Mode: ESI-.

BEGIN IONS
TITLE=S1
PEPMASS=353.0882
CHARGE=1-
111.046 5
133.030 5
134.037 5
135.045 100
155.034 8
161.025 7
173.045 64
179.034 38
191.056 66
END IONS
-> Composition C16H17O9-; not identified further. Class: Cinnamic acids and derivatives. RT 2.3 min. CE 30.
Fragment ions: 191.056 = C7H11O6- (loss of C9H6O3); 179.034 = C9H7O4- (loss of C7H10O5); 173.045 = C7H9O5- (loss of C9H8O4); 161.025 = C9H5O3- (loss of C7H12O6); 155.034 = C7H7O4- (loss of C9H10O5); 135.045 = C8H7O2-; 133.030 = C8H5O2-; 111.046 = C6H7O2-

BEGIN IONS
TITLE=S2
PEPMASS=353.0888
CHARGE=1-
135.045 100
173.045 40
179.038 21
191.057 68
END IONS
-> Composition C16H17O9-; not identified further. Class: Cinnamic acids and derivatives. RT 2.5 min. CE 30.
Fragment ions: 191.057 = C7H11O6- (loss of C9H6O3); 173.045 = C7H9O5- (loss of C9H8O4); 135.045 = C8H7O2-

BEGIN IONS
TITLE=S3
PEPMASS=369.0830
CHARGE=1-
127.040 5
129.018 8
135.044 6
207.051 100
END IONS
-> Likely formula C16H18O10 ([M-H]-, ion C16H17O10-). RT 2.5 min. CE 30.
Fragment ions: 207.051 = C7H11O7- (loss of C9H6O3); 129.018 = C5H5O4-; 127.040 = C6H7O3-
Chance of each structure for C16H18O10 [M-H]-: O=C(C=Cc1ccc(O)c(O)c1)OC1CC(O)(C(=O)O)C(O)C(O)C1O, p=0.13; O=C(C=Cc1ccc(O)c(O)c1)OC1C(O)C(O)CC(O)(C(=O)O)C1O (in silico), p=0.06; other, p=0.81

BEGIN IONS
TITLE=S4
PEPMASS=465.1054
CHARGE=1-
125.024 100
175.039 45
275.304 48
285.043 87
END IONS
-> Composition C21H21O12-; not identified further. Class: Flavonoids. RT 2.6 min. CE 30.
Fragment ions: 175.039 = C10H7O3-; 125.024 = C6H5O3-
Chance of each structure for C21H22O12 [M-H]-: O=C1c2c(OC3OC(CO)C(O)C(O)C3O)cc(O)cc2OC1(O)Cc1ccc(O)c(O)c1, p=0.35; Taxifolin 7-glucoside, O=C1c2c(O)cc(OC3OC(CO)C(O)C(O)C3O)cc2OC(c2ccc(O)c(O)c2)C1O, p=0.04; other, p=0.61

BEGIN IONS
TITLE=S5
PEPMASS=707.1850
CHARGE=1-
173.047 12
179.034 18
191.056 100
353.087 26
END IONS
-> Composition C32H35O18-; not identified further. Class: Organooxygen compounds. RT 2.9 min. CE 30.
Fragment ions: 353.087 = C16H17O9-; 191.056 = C7H11O6-; 179.034 = C9H7O4-

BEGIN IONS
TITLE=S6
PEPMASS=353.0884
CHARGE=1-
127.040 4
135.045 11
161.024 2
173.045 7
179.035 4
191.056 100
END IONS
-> C16H18O9, seen as [M-H]-. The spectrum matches Chlorogenic Acid, O=C(C=Cc1ccc(O)c(O)c1)OC1CC(O)(C(=O)O)CC(O)C1O (MSI level 2). (Organic oxygen compounds > Organooxygen compounds). RT 3.0 min. CE 30.
Fragment ions: 191.056 = C7H11O6- quinate; 173.045 = C7H9O5- (loss of C9H8O4); 161.024 = C9H5O3- (loss of C7H12O6); 135.045 = C8H7O2-; 127.040 = C6H7O3-

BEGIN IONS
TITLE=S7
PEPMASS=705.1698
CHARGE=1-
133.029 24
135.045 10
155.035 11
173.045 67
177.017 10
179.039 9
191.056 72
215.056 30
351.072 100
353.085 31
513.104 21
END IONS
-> Likely formula C32H34O18 ([M-H]-, ion C32H33O18-). Class: Organooxygen compounds. RT 3.1 min. CE 30.
Fragment ions: 513.104 = C25H21O12- (loss of C7H12O6); 351.072 = C16H15O9-; 215.056 = C9H11O6-; 191.056 = C7H11O6-; 173.045 = C7H9O5-; 155.035 = C7H7O4-; 135.045 = C8H7O2-; 133.029 = C8H5O2-

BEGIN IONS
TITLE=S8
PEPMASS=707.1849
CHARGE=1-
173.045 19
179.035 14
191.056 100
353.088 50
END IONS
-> Composition C32H35O18-; not identified further. RT 3.1 min. CE 30.
Fragment ions: 353.088 = C16H17O9-; 191.056 = C7H11O6-; 179.035 = C9H7O4-; 173.045 = C7H9O5-

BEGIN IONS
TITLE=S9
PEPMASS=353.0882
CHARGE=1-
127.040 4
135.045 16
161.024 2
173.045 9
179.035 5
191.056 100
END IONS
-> Putatively Chlorogenic Acid (C16H18O9, [M-H]-): O=C(C=Cc1ccc(O)c(O)c1)OC1CC(O)(C(=O)O)CC(O)C1O. Class: Organic oxygen compounds / Organooxygen compounds. RT 3.1 min. CE 30.
Fragment ions: 191.056 = C7H11O6- quinate; 173.045 = C7H9O5- (loss of C9H8O4); 161.024 = C9H5O3- (loss of C7H12O6); 135.045 = C8H7O2-; 127.040 = C6H7O3-

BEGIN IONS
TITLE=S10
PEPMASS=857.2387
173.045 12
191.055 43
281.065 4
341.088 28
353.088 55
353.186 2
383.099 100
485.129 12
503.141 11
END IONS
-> Unknown. RT 3.2 min. CE 30.

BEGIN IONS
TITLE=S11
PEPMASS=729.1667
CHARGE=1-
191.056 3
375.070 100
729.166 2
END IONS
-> Composition C32H34NaO18-; not identified further. This ion alone may not settle the call. RT 3.3 min. CE 30.

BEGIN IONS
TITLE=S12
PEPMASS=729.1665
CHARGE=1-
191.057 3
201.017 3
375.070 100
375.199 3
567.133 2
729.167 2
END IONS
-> Composition C32H34NaO18-; not identified further. This ion alone may not settle the call. RT 3.3 min. CE 30.

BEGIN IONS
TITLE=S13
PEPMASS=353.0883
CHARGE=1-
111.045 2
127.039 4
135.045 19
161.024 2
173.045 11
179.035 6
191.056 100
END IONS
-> C16H18O9, seen as [M-H]-. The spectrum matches Chlorogenic Acid, O=C(C=Cc1ccc(O)c(O)c1)OC1CC(O)(C(=O)O)CC(O)C1O (MSI level 2). Isomers are not excluded. Class: Organic oxygen compounds / Organooxygen compounds. Possibly an in-source product of S10. RT 3.3 min. CE 30.
Fragment ions: 191.056 = C7H11O6- quinate; 173.045 = C7H9O5- (loss of C9H8O4); 161.024 = C9H5O3- (loss of C7H12O6); 135.045 = C8H7O2-; 127.039 = C6H7O3-; 111.045 = C6H7O2-

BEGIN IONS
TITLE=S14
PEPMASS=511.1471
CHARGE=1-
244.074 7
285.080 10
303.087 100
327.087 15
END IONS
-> Composition C23H27O13-; not identified further. RT 3.3 min. CE 30.
Fragment ions: 327.087 = C18H15O6- (loss of C5H12O7); 303.087 = C16H15O6-

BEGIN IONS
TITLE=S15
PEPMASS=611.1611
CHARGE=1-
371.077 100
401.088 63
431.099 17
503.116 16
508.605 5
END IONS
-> Likely formula C27H32O16 ([M-H]-, ion C27H31O16-). RT 3.3 min. CE 30.
Fragment ions: 503.116 = C24H23O12- (loss of C3H8O4); 431.099 = C21H19O10- (loss of C6H12O6); 401.088 = C20H17O9-; 371.077 = C19H15O8-
Chance of each structure for C27H32O16 [M-H]-: Hydroxysafflor Yellow A, O=C1C(=C(O)C=Cc2ccc(O)cc2)C(O)=C(C2OC(CO)C(O)C(O)C2O)C(=O)C1(O)C1OC(CO)C(O)C(O)C1O, p=0.05; O=C(CC(=O)c1c(O)c(C2OC(CO)C(O)C(O)C2O)c(O)c(C2OC(CO)C(O)C(O)C2O)c1O)c1ccc(O)cc1, p=0.04; O=C1CC(O)(c2ccc(O)cc2)Oc2c1c(O)c(C1OC(CO)C(O)C(O)C1O)c(O)c2C1OC(CO)C(O)C(O)C1O, p=0.04; O=C1CC(c2ccc(O)c(O)c2)Oc2c1c(O)c(C1OC(CO)C(O)C(O)C1O)c(O)c2C1OC(CO)C(O)C(O)C1O (in silico), p=0.03; other, p=0.84

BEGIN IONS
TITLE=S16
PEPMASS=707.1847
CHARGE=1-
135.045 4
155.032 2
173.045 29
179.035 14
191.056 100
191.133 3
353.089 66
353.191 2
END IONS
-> Composition C32H35O18-; not identified further. RT 3.4 min. CE 30.
Fragment ions: 353.089 = C16H17O9-; 191.056 = C7H11O6-; 179.035 = C9H7O4-; 173.045 = C7H9O5-; 135.045 = C8H7O2-

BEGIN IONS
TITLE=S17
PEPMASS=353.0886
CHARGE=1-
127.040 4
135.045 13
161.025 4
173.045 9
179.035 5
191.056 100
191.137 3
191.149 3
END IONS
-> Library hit: Chlorogenic Acid; C16H18O9; [M-H]-; C1(O)C(O)CC(O)(C(=O)O)CC1OC(=O)C=Cc1ccc(O)c(O)c1. Belongs to Organooxygen compounds. RT 3.5 min. CE 30.
Fragment ions: 191.056 = C7H11O6- quinate; 173.045 = C7H9O5- (loss of C9H8O4); 161.025 = C9H5O3- (loss of C7H12O6); 135.045 = C8H7O2-; 127.040 = C6H7O3-

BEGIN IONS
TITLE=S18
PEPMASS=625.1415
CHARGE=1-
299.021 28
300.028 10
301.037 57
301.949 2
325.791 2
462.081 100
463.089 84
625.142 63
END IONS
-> Composition C27H29O17-; not identified further. Class: Flavonoids. RT 3.5 min. CE 30.
Fragment ions: 625.142 = C27H29O17- (precursor); 463.089 = C21H19O12- (loss of C6H10O5); 462.081 = C21H18O12-•; 301.037 = C15H9O7-

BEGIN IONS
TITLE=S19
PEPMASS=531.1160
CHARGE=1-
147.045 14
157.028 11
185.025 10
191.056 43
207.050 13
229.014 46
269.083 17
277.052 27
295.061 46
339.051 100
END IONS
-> Likely formula C25H24O13 ([M-H]-, ion C25H23O13-). RT 3.5 min. CE 30.
Fragment ions: 339.051 = C18H11O7- (loss of C7H12O6); 295.061 = C17H11O5-; 277.052 = C17H9O4-; 269.083 = C16H13O4-; 207.050 = C7H11O7-; 191.056 = C7H11O6-; 147.045 = C9H7O2-
Chance of each structure for C25H24O13 [M-H]-: O=C(O)CC1OCC(O)C(O)C1OC(=O)C1=Cc2cc(O)c(O)cc2C(c2ccc(O)c(O)c2)C1C(=O)O, p=0.33; other, p=0.67

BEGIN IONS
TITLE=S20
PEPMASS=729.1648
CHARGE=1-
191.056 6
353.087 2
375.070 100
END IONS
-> Composition C32H34NaO18-; not identified further. This ion alone may not settle the call. RT 3.5 min. CE 30.
Fragment ions: 191.056 = C7H11O6-

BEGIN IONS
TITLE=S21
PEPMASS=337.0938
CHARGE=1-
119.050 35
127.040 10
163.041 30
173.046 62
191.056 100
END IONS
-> Composition C16H17O8-; not identified further. Class: Organooxygen compounds. RT 3.6 min. CE 30.
Fragment ions: 191.056 = C7H11O6- (loss of C9H6O2); 173.046 = C7H9O5- (loss of C9H8O3); 163.041 = C9H7O3- (loss of C7H10O5); 127.040 = C6H7O3-; 119.050 = C8H7O-

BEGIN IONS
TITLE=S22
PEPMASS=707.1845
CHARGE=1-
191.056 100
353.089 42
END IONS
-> Composition C32H35O18-; not identified further. Class: Organooxygen compounds. RT 3.6 min. CE 30.
Fragment ions: 353.089 = C16H17O9-; 191.056 = C7H11O6-

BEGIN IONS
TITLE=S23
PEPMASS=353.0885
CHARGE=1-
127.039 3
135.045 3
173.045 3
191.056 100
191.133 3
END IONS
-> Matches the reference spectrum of Chlorogenic Acid. Formula C16H18O9, ion [M-H]-, structure O=C(C=Cc1ccc(O)c(O)c1)OC1CC(O)(C(=O)O)CC(O)C1O. No standard was run, so an isomer is possible. Belongs to Organic oxygen compounds / Organooxygen compounds. RT 3.6 min. CE 30.
Fragment ions: 191.056 = C7H11O6- quinate; 173.045 = C7H9O5- (loss of C9H8O4); 135.045 = C8H7O2-; 127.039 = C6H7O3-

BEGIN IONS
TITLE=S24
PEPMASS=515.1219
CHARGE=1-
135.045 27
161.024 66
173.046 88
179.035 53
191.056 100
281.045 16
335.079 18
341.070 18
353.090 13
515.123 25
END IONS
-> Composition C25H23O12-; not identified further. Class: Organooxygen compounds. Possibly formed in the source. RT 3.7 min. CE 30.
Fragment ions: 515.123 = C25H23O12- (precursor); 281.045 = C16H9O5-; 191.056 = C7H11O6-; 179.035 = C9H7O4-; 173.046 = C7H9O5-; 161.024 = C9H5O3-; 135.045 = C8H7O2-

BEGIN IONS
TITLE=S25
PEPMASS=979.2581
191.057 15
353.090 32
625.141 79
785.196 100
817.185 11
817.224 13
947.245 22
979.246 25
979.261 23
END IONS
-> No confident match or formula. RT 3.7 min. CE 30.

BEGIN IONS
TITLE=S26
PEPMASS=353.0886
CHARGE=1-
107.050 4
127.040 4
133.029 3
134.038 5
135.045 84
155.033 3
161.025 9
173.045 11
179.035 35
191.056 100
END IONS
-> Putatively Chlorogenic Acid (C16H18O9, [M-H]-): O=C(C=Cc1ccc(O)c(O)c1)OC1CC(O)(C(=O)O)CC(O)C1O Alternative with the same formula: Cryptochlorogenic acid (O=C(C=Cc1ccc(O)c(O)c1)OC1C(O)CC(O)(C(=O)O)CC1O). Compound class: Organooxygen compounds. May be an in-source fragment of S25. RT 3.8 min. CE 30.
Fragment ions: 191.056 = C7H11O6- (loss of C9H6O3); 179.035 = C9H7O4- (loss of C7H10O5); 173.045 = C7H9O5- (loss of C9H8O4); 135.045 = C8H7O2-; 133.029 = C8H5O2-; 127.040 = C6H7O3-; 107.050 = C7H7O-

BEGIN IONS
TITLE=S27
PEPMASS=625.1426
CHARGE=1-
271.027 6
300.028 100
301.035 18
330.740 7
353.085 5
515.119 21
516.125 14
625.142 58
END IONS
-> Composition C27H29O17-; not identified further. Class: Flavonoids. RT 3.8 min. CE 30.
Fragment ions: 625.142 = C27H29O17- (precursor); 516.125 = C25H24O12-•; 515.119 = C25H23O12- (loss of C2H6O5); 301.035 = C15H9O7-; 300.028 = C15H8O7-•

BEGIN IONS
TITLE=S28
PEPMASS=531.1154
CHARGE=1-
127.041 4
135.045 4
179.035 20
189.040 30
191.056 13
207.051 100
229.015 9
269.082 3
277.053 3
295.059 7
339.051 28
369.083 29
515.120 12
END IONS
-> Likely formula C25H24O13 ([M-H]-, ion C25H23O13-). RT 3.8 min. CE 30.
Fragment ions: 369.083 = C16H17O10- (loss of C9H6O3); 339.051 = C18H11O7- (loss of C7H12O6); 295.059 = C17H11O5-; 207.051 = C7H11O7-; 191.056 = C7H11O6-; 189.040 = C7H9O6-; 179.035 = C9H7O4-
Chance of each structure for C25H24O13 [M-H]-: O=C(C=Cc1ccc(O)c(O)c1)OOC1CC(O)(C(=O)O)CC(O)C1OC(=O)C=Cc1ccc(O)c(O)c1, p=0.13; other, p=0.87

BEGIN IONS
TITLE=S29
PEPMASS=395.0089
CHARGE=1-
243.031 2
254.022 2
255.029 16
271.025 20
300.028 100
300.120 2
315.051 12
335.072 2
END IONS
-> Composition C16H11O10S-; not identified further. Class: Flavonoids. RT 4.0 min. CE 30.
Fragment ions: 315.051 = C16H11O7- (loss of SO3); 300.028 = C15H8O7-•

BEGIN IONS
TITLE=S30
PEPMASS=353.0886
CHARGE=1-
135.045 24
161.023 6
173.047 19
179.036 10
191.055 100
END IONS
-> [M-H]-, C16H18O9, O=C(C=Cc1ccc(O)c(O)c1)OC1CC(O)(C(=O)O)CC(O)C1O, Chlorogenic Acid [level 2] The spectrum does not separate it from Cryptochlorogenic acid (O=C(C=Cc1ccc(O)c(O)c1)OC1C(O)CC(O)(C(=O)O)CC1O). Class: Organic oxygen compounds / Organooxygen compounds. RT 4.0 min. CE 30.
Fragment ions: 191.055 = C7H11O6- (loss of C9H6O3); 135.045 = C8H7O2-

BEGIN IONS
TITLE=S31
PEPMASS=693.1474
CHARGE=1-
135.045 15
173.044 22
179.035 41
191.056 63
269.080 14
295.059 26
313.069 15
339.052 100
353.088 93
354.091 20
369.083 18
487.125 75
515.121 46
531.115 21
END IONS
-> Likely formula C34H30O16 ([M-H]-, ion C34H29O16-). RT 4.0 min. CE 30.
Fragment ions: 531.115 = C25H23O13- (loss of C9H6O3); 515.121 = C25H23O12- (loss of C9H6O4); 487.125 = C24H23O11-; 369.083 = C16H17O10-; 353.088 = C16H17O9-; 339.052 = C18H11O7-; 191.056 = C7H11O6-; 179.035 = C9H7O4-; 173.044 = C7H9O5-; 135.045 = C8H7O2-

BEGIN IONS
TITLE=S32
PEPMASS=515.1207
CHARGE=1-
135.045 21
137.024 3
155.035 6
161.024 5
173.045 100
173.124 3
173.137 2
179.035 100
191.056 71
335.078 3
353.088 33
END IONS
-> 3,4-di-O-caffeoylquinic acid, C25H24O12, [M-H]-, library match (level 2). SMILES C1C(O)C(OC(=O)C=Cc2ccc(O)c(O)c2)C(OC(=O)C=Cc2ccc(O)c(O)c2)CC1(O)C(=O)O. (Organooxygen compounds) Co-elutes with S31, which gives this ion as a fragment: possibly formed in the source. RT 4.0 min. CE 30.
Fragment ions: 353.088 = C16H17O9- (loss of C9H6O3); 335.078 = C16H15O8- (loss of C9H8O4); 191.056 = C7H11O6- quinate; 179.035 = C9H7O4- caffeate; 173.045 = C7H9O5-; 161.024 = C9H5O3-; 155.035 = C7H7O4-; 137.024 = C7H5O3-; 135.045 = C8H7O2-

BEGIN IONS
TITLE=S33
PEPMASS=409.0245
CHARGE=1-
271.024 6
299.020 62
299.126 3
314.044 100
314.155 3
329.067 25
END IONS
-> Likely formula C17H14O10S ([M-H]-, ion C17H13O10S-). Class: Flavonoids. RT 4.1 min. CE 30.
Fragment ions: 329.067 = C17H13O7- (loss of SO3); 314.044 = C16H10O7-•

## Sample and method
Organism or sample type: Ipomoea batatas
Instrument: Shimadzu LCMS-9030
Sample: method: reversed-phase C18, negative mode, Shimadzu LCMS-9030 qTOF; strain: Bellevue; material: leaves; extract: 80% methanol; number: 2; sample source: leaves Biological Replication
Project: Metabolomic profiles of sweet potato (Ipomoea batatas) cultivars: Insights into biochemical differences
